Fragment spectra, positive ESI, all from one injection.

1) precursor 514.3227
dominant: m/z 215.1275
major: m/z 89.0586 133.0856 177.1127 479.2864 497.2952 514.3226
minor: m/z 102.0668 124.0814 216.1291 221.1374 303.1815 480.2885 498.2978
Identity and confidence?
Ion C23H48NO11+, likely [M+NH4]+ of C23H44O11; structure open. RT = 226 s.
Peaks: 514.3226 precursor | 497.2952 C23H45O11+ | 479.2864 C23H43O10+ | 221.1374 C10H21O5+ | 215.1275 C11H19O4+ | 133.0856 C6H13O3+ | 89.0586 C4H9O2+
Ranked candidates for C23H44O11 [M+NH4]+: O=C(O)CCCCCCCC(=O)OCCOCCOCCOCCOCCOCCOCCO (in silico), p=0.20 | other, p=0.80

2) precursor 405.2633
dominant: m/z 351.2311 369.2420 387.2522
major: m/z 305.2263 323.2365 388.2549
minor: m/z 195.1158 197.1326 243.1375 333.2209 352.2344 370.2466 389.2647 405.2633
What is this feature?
Neutral formula C24H36O5 ([M+H]+); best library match 3a-7,12-diketo-cholanic-acid, SMILES CC(CCC(=O)O)C1CCC2C3C(=O)CC4CC(O)CCC4(C)C3CC(=O)C12C. Regioisomers cannot be ruled out by MS2. (Steroids and steroid derivatives). RT = 246 s.
Peaks: 405.2633 precursor | 387.2522 C24H35O4+ | 369.2420 C24H33O3+ | 351.2311 C24H31O2+ | 333.2209 C24H29O+ | 323.2365 C23H31O+ | 305.2263 C23H29+ | 243.1375 C16H19O2+ | 197.1326 C15H17+ | 195.1158 C15H15+

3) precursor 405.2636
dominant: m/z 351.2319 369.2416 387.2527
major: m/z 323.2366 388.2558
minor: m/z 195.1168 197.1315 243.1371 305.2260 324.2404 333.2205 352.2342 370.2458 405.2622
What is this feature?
Putatively 3a-7,12-diketo-cholanic-acid (C24H36O5, [M+H]+): CC(CCC(=O)O)C1CCC2C3C(=O)CC4CC(O)CCC4(C)C3CC(=O)C12C No standard was run, so an isomer is possible. RT = 247 s.
Peaks: 405.2622 precursor | 387.2527 C24H35O4+ | 369.2416 C24H33O3+ | 351.2319 C24H31O2+ | 333.2205 C24H29O+ | 323.2366 C23H31O+ | 305.2260 C23H29+ | 243.1371 C16H19O2+ | 197.1315 C15H17+ | 195.1168 C15H15+

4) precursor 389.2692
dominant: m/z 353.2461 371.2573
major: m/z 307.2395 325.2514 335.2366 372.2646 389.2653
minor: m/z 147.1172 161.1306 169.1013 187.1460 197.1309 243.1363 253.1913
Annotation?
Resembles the [M+H-H2O]+ spectrum of 3a-7,12-diketo-cholanic-acid (CC(CCC(=O)O)C1CCC2C3C(=O)CC4CC(O)CCC4(C)C3CC(=O)C12C, m/z 387.2530); the precursor differs by +H2. That gives C24H37O4+. Treat the relationship as a lead only. RT = 234 s.
Peaks: 389.2653 precursor | 372.2646 C24H36O3+• | 371.2573 C24H35O3+ | 353.2461 C24H33O2+ | 335.2366 C24H31O+ | 325.2514 C23H33O+ | 307.2395 C23H31+ | 243.1363 C16H19O2+ | 197.1309 C15H17+ | 169.1013 C13H13+ | 147.1172 C11H15+

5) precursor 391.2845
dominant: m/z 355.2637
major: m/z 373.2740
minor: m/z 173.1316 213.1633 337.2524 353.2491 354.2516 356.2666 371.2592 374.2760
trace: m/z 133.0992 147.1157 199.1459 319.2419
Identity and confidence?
Composition C24H39O4+; not identified further. Likely class: Steroids and steroid derivatives. RT = 243 s.
Peaks: 373.2740 C24H37O3+ | 355.2637 C24H35O2+ | 337.2524 C24H33O+ | 319.2419 C24H31+ | 213.1633 C16H21+ | 173.1316 C13H17+ | 147.1157 C11H15+

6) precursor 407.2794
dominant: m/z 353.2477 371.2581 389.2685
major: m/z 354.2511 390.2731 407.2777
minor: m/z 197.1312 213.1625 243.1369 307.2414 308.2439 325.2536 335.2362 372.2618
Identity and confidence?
Level 3: C24H38O5 | [M+H]+ | 3-alpha-7-beta-12-keto or isomer | CC12C(=O)CC3C(C(O)CC4CC(O)CCC43C)C1CCC2C(C)CCC(=O)O The isomer 7-Ketodeoxycholic acid (CC(CCC(=O)O)C1CCC2C3C(=O)CC4CC(O)CCC4(C)C3CC(O)C12C) fits about as well. RT = 234 s.
Peaks: 407.2777 precursor | 389.2685 C24H37O4+ | 371.2581 C24H35O3+ | 353.2477 C24H33O2+ | 335.2362 C24H31O+ | 325.2536 C23H33O+ | 307.2414 C23H31+ | 213.1625 C16H21+ | 197.1312 C15H17+

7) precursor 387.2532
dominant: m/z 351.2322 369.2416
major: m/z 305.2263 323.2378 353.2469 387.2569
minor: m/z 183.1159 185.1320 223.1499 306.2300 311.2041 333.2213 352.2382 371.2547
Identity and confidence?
Composition C24H35O4+; not identified further. Likely class: Steroids and steroid derivatives. May be an in-source fragment. RT = 247 s.
Peaks: 369.2416 C24H33O3+ | 351.2322 C24H31O2+ | 333.2213 C24H29O+ | 323.2378 C23H31O+ | 305.2263 C23H29+ | 185.1320 C14H17+ | 183.1159 C14H15+

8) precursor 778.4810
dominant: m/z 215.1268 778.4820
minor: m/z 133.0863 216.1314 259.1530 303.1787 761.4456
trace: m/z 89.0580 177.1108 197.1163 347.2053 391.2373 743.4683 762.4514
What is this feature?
Ion C35H72NO17+, likely [M+NH4]+ of C35H68O17; structure open. RT = 241 s.
Peaks: 778.4820 precursor | 347.2053 C17H31O7+ | 303.1787 C15H27O6+ | 259.1530 C13H23O5+ | 215.1268 C11H19O4+ | 197.1163 C11H17O3+ | 133.0863 C6H13O3+
Ranked candidates for C35H68O17 [M+NH4]+: O=C(O)CCCCCCCC(=O)OCCOCCOCCOCCOCCOCCOCCOCCOCCOCCOCCOCCOCCO (in silico), p=0.20 | other, p=0.80

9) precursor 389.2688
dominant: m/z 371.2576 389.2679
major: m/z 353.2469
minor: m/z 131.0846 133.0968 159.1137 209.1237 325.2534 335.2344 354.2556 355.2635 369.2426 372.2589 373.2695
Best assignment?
Composition C24H37O4+; not identified further. May be an in-source fragment. RT = 245 s.
Peaks: 389.2679 precursor | 371.2576 C24H35O3+ | 354.2556 C24H34O2+• | 353.2469 C24H33O2+ | 335.2344 C24H31O+ | 325.2534 C23H33O+ | 131.0846 C10H11+

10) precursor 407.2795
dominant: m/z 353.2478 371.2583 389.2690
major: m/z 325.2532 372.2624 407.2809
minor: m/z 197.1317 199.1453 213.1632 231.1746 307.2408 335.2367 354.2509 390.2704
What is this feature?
C24H38O5, [M+H]+: 3-alpha-7-beta-12-keto or an isomer (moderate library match). CC(CCC(=O)O)C1CCC2C3C(O)CC4CC(O)CCC4(C)C3CC(=O)C12C. RT = 243 s.
Peaks: 407.2809 precursor | 389.2690 C24H37O4+ | 371.2583 C24H35O3+ | 353.2478 C24H33O2+ | 335.2367 C24H31O+ | 325.2532 C23H33O+ | 307.2408 C23H31+ | 231.1746 C16H23O+ | 213.1632 C16H21+ | 197.1317 C15H17+

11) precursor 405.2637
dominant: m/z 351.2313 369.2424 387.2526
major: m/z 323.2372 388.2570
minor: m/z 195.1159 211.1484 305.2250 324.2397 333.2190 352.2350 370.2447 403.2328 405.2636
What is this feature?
3a-7,12-diketo-cholanic-acid, C24H36O5, [M+H]+, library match (level 2). SMILES C1(=O)CC2C(C(=O)CC3CC(O)CCC32C)C2CCC(C(C)CCC(=O)O)C12C. RT = 248 s.
Peaks: 405.2636 precursor | 387.2526 C24H35O4+ | 369.2424 C24H33O3+ | 351.2313 C24H31O2+ | 333.2190 C24H29O+ | 323.2372 C23H31O+ | 305.2250 C23H29+ | 211.1484 C16H19+ | 195.1159 C15H15+

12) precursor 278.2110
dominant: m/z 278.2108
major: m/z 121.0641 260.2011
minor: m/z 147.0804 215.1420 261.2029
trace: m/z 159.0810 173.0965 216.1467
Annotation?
Neutral formula C17H27NO2 ([M+H]+); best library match Venlafaxine, SMILES COc1ccc(C(CN(C)C)C2(O)CCCCC2)cc1. Compound class: Benzenoids > Phenol ethers. RT = 201 s.
Peaks: 278.2108 precursor | 260.2011 C17H26NO+ | 215.1420 C15H19O+ | 147.0804 C10H11O+ | 121.0641 C8H9O+

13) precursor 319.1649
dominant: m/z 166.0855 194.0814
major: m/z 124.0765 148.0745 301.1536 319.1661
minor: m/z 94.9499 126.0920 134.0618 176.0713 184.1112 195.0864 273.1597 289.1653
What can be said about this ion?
Ion C17H23N2O4+, likely [M+H]+ of C17H22N2O4; structure open. RT = 207 s.
Peaks: 319.1661 precursor | 301.1536 C17H21N2O3+ | 273.1597 C16H21N2O2+ | 194.0814 C10H12NO3+ | 184.1112 C13H14N+ | 176.0713 C10H10NO2+ | 166.0855 C9H12NO2+ | 148.0745 C9H10NO+ | 126.0920 C7H12NO+ | 124.0765 C7H10NO+

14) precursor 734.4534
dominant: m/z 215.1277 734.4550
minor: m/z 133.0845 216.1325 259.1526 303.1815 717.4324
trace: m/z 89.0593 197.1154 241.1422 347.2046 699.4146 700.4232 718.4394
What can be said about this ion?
Ion C33H68NO16+, likely [M+NH4]+ of C33H64O16; structure open. RT = 239 s.
Peaks: 734.4550 precursor | 699.4146 C33H63O15+ | 347.2046 C17H31O7+ | 259.1526 C13H23O5+ | 241.1422 C13H21O4+ | 215.1277 C11H19O4+ | 89.0593 C4H9O2+
Ranked candidates for C33H64O16 [M+NH4]+: O=C(O)CCCCCCCC(=O)OCCOCCOCCOCCOCCOCCOCCOCCOCCOCCOCCOCCO (in silico), p=0.19 | other, p=0.81

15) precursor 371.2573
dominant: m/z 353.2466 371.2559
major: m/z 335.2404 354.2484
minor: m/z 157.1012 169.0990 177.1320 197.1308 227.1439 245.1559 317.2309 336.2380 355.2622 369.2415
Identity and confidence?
Composition C24H35O3+; not identified further. RT = 259 s.
Peaks: 371.2559 precursor | 353.2466 C24H33O2+ | 227.1439 C16H19O+ | 197.1308 C15H17+ | 157.1012 C12H13+

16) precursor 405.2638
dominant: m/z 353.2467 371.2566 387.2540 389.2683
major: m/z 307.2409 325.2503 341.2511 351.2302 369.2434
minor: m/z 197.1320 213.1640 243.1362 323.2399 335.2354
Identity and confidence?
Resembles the [M+H]+ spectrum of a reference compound (C=CCCCCOC(=O)CCC(C)C1CCC2C3C(O)CC4CC(O)CCC4(C)C3CC(=O)C12C, m/z 489.3575); the precursor differs by -C6H12. That gives C24H36O5 ([M+H]+). The formula is firmer than the structure. RT = 235 s.
Peaks: 387.2540 C24H35O4+ | 369.2434 C24H33O3+ | 351.2302 C24H31O2+ | 325.2503 C23H33O+ | 307.2409 C23H31+ | 243.1362 C16H19O2+ | 213.1640 C16H21+ | 197.1320 C15H17+

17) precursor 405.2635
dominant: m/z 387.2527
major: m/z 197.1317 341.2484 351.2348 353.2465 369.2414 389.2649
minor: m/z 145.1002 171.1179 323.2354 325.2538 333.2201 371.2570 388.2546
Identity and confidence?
Composition C24H37O5+; not identified further. Likely class: Steroids and steroid derivatives. RT = 236 s.
Peaks: 387.2527 C24H35O4+ | 369.2414 C24H33O3+ | 341.2484 C23H33O2+ | 333.2201 C24H29O+ | 325.2538 C23H33O+ | 323.2354 C23H31O+ | 197.1317 C15H17+ | 145.1002 C11H13+

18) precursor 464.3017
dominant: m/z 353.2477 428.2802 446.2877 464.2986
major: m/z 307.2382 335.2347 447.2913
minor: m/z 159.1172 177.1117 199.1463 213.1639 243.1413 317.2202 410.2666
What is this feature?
Ion C26H42NO6+, likely [M+H]+ of C26H41NO6; structure open. Likely class: Steroids and steroid derivatives. RT = 237 s.
Peaks: 464.2986 precursor | 446.2877 C26H40NO5+ | 428.2802 C26H38NO4+ | 410.2666 C26H36NO3+ | 353.2477 C24H33O2+ | 335.2347 C24H31O+ | 213.1639 C16H21+ | 159.1172 C12H15+
Ranked candidates for C26H41NO6 [M+H]+: CC(CCC(=O)NCC(=O)O)C1CCC2C3C(O)CC4CC(O)CCC4(C)C3CC(=O)C12C (in silico), p=0.20 | other, p=0.80

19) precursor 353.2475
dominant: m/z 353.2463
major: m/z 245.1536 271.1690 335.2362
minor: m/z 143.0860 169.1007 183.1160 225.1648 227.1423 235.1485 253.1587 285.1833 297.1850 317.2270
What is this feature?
Composition C24H33O2+; not identified further. Likely class: Steroids and steroid derivatives. May be an in-source fragment. RT = 260 s.
Peaks: 353.2463 precursor | 335.2362 C24H31O+ | 317.2270 C24H29+ | 297.1850 C20H25O2+ | 285.1833 C19H25O2+ | 271.1690 C18H23O2+ | 253.1587 C18H21O+ | 245.1536 C16H21O2+ | 235.1485 C18H19+ | 227.1423 C16H19O+ | 183.1160 C14H15+ | 169.1007 C13H13+ | 143.0860 C11H11+

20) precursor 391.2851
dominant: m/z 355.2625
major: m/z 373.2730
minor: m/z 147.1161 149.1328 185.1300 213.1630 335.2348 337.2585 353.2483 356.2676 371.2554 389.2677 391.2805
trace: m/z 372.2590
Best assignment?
Composition C24H39O4+; not identified further. Likely class: Steroids and steroid derivatives. RT = 244 s.
Peaks: 391.2805 precursor | 373.2730 C24H37O3+ | 355.2625 C24H35O2+ | 213.1630 C16H21+ | 149.1328 C11H17+ | 147.1161 C11H15+

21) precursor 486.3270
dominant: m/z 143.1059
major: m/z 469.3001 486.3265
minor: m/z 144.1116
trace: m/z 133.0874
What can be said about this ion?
Ion C22H48NO10+, likely [M+NH4]+ of C22H44O10; structure open. RT = 254 s.
Peaks: 486.3265 precursor | 469.3001 C22H45O10+ | 143.1059 C8H15O2+
Ranked candidates for C22H44O10 [M+NH4]+: CCCCCC(=O)OCCOCCOCCOCCOCCOCCOCCOCCO, p=0.45 | other, p=0.55

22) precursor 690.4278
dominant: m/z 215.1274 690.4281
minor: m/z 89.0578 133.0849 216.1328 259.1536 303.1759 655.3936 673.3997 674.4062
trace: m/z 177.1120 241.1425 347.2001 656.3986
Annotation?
Ion C31H64NO15+, likely [M+NH4]+ of C31H60O15; structure open. RT = 237 s.
Peaks: 690.4281 precursor | 673.3997 C31H61O15+ | 347.2001 C24H27O2+ | 259.1536 C13H23O5+ | 241.1425 C13H21O4+ | 215.1274 C11H19O4+ | 133.0849 C6H13O3+
Ranked candidates for C31H60O15 [M+NH4]+: O=C(O)CCCCCCCC(=O)OCCOCCOCCOCCOCCOCCOCCOCCOCCOCCOCCO (in silico), p=0.19 | other, p=0.81

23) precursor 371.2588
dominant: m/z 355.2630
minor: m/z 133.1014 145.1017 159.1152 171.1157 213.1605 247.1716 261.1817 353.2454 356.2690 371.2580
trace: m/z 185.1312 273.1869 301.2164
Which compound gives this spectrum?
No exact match. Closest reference: Cygnocholic acid, CC(CCC(=O)O)C1CC(O)C2C3C(O)CC4CC(O)CCC4(C)C3CCC12C ([M+H-2H2O]+ 373.2737), shifted by -2.0157 (-H2). Ion formula C24H35O3+. The scaffold is a hypothesis. RT = 242 s.
Peaks: 371.2580 precursor | 353.2454 C24H33O2+ | 301.2164 C20H29O2+ | 185.1312 C14H17+ | 171.1157 C13H15+ | 145.1017 C11H13+ | 133.1014 C10H13+

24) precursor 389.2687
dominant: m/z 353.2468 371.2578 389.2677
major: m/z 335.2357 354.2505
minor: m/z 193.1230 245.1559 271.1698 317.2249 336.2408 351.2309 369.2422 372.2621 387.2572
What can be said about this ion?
Composition C24H37O4+; not identified further. RT = 259 s.
Peaks: 389.2677 precursor | 371.2578 C24H35O3+ | 353.2468 C24H33O2+ | 335.2357 C24H31O+ | 317.2249 C24H29+ | 271.1698 C18H23O2+ | 193.1230 C12H17O2+

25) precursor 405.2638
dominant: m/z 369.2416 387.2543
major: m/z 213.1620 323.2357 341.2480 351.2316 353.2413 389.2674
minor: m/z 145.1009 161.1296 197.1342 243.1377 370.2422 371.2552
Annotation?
Composition C24H37O5+; not identified further. Likely class: Steroids and steroid derivatives. RT = 237 s.
Peaks: 387.2543 C24H35O4+ | 369.2416 C24H33O3+ | 351.2316 C24H31O2+ | 341.2480 C23H33O2+ | 323.2357 C23H31O+ | 243.1377 C16H19O2+ | 213.1620 C16H21+ | 145.1009 C11H13+

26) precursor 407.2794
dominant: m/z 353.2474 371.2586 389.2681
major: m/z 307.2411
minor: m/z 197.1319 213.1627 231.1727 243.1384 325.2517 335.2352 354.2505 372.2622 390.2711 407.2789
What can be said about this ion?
[M+H]+ of C24H38O5. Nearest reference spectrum 3-alpha-7-beta-12-keto, CC(CCC(=O)O)C1CCC2C3C(O)CC4CC(O)CCC4(C)C3CC(=O)C12C; the fit is partial, so an isomer is as likely. RT = 233 s.
Peaks: 407.2789 precursor | 389.2681 C24H37O4+ | 371.2586 C24H35O3+ | 353.2474 C24H33O2+ | 325.2517 C23H33O+ | 307.2411 C23H31+ | 231.1727 C16H23O+ | 213.1627 C16H21+ | 197.1319 C15H17+

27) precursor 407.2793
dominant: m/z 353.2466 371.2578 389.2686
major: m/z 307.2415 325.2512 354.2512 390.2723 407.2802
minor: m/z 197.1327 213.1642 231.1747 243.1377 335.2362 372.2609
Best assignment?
C24H38O5, [M+H]+: 3-alpha-7-beta-12-keto or an isomer (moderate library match). CC(CCC(=O)O)C1CCC2C3C(O)CC4CC(O)CCC4(C)C3CC(=O)C12C. (Lipids and lipid-like molecules > Steroids and steroid derivatives). RT = 233 s.
Peaks: 407.2802 precursor | 389.2686 C24H37O4+ | 371.2578 C24H35O3+ | 353.2466 C24H33O2+ | 335.2362 C24H31O+ | 325.2512 C23H33O+ | 307.2415 C23H31+ | 231.1747 C16H23O+ | 213.1642 C16H21+ | 197.1327 C15H17+

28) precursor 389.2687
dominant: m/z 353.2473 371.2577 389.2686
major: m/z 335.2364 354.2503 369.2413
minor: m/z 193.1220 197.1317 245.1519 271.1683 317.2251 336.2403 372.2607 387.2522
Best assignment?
Composition C24H37O4+; not identified further. Likely class: Steroids and steroid derivatives. RT = 259 s.
Peaks: 389.2686 precursor | 371.2577 C24H35O3+ | 353.2473 C24H33O2+ | 335.2364 C24H31O+ | 317.2251 C24H29+ | 271.1683 C18H23O2+ | 245.1519 C16H21O2+ | 197.1317 C15H17+ | 193.1220 C12H17O2+

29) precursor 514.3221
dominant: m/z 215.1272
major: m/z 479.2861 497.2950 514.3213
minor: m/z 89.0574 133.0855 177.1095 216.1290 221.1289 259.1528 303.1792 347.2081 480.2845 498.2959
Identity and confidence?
Ion C23H48NO11+, likely [M+NH4]+ of C23H44O11; structure open. RT = 225 s.
Peaks: 514.3213 precursor | 497.2950 C23H45O11+ | 479.2861 C23H43O10+ | 259.1528 C13H23O5+ | 215.1272 C11H19O4+ | 133.0855 C6H13O3+
Ranked candidates for C23H44O11 [M+NH4]+: O=C(O)CCCCCCCC(=O)OCCOCCOCCOCCOCCOCCOCCO (in silico), p=0.20 | other, p=0.80

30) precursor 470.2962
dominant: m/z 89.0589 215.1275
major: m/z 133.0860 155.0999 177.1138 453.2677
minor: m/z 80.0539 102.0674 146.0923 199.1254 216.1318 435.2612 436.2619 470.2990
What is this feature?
Composition C21H44NO10+; not identified further. RT = 223 s.
Peaks: 470.2990 precursor | 453.2677 C21H41O10+ | 215.1275 C11H19O4+ | 133.0860 C6H13O3+ | 89.0589 C4H9O2+

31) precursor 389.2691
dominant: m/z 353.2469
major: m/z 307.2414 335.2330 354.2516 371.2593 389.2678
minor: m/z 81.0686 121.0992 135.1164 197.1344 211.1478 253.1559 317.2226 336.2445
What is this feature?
Composition C24H37O4+; not identified further. Likely class: Steroids and steroid derivatives. May be an in-source fragment. RT = 233 s.
Peaks: 389.2678 precursor | 371.2593 C24H35O3+ | 353.2469 C24H33O2+ | 336.2445 C24H32O+• | 307.2414 C23H31+ | 211.1478 C16H19+ | 135.1164 C10H15+

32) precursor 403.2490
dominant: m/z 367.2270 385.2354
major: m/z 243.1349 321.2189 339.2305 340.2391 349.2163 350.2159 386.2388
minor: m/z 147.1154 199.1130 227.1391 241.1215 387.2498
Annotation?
C24H34O5, [M+H]+: Dehydrocholic acid or an isomer (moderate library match). CC(CCC(=O)O)C1CCC2C3C(=O)CC4CC(=O)CCC4(C)C3CC(=O)C12C. Class: Lipids and lipid-like molecules > Steroids and steroid derivatives. RT = 252 s.
Peaks: 385.2354 C24H33O4+ | 367.2270 C24H31O3+ | 349.2163 C24H29O2+ | 340.2391 C23H32O2+• | 339.2305 C23H31O2+ | 321.2189 C23H29O+ | 241.1215 C16H17O2+

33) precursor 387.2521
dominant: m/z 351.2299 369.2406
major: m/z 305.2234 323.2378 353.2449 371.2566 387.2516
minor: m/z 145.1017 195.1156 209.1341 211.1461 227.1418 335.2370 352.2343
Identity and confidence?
Composition C24H35O4+; not identified further. Likely class: Steroids and steroid derivatives. May be an in-source fragment. RT = 246 s.
Peaks: 387.2516 precursor | 369.2406 C24H33O3+ | 351.2299 C24H31O2+ | 323.2378 C23H31O+ | 227.1418 C16H19O+ | 195.1156 C15H15+ | 145.1017 C11H13+

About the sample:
Organism or sample type: Homo sapiens
Acquired on: maXis
Study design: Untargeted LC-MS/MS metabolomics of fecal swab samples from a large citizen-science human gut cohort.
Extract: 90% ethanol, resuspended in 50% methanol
Material: feces
Clinical group: unhealthy (not otherwise specified)
Project: AmericanGut3K dataset
Keywords: Fecal
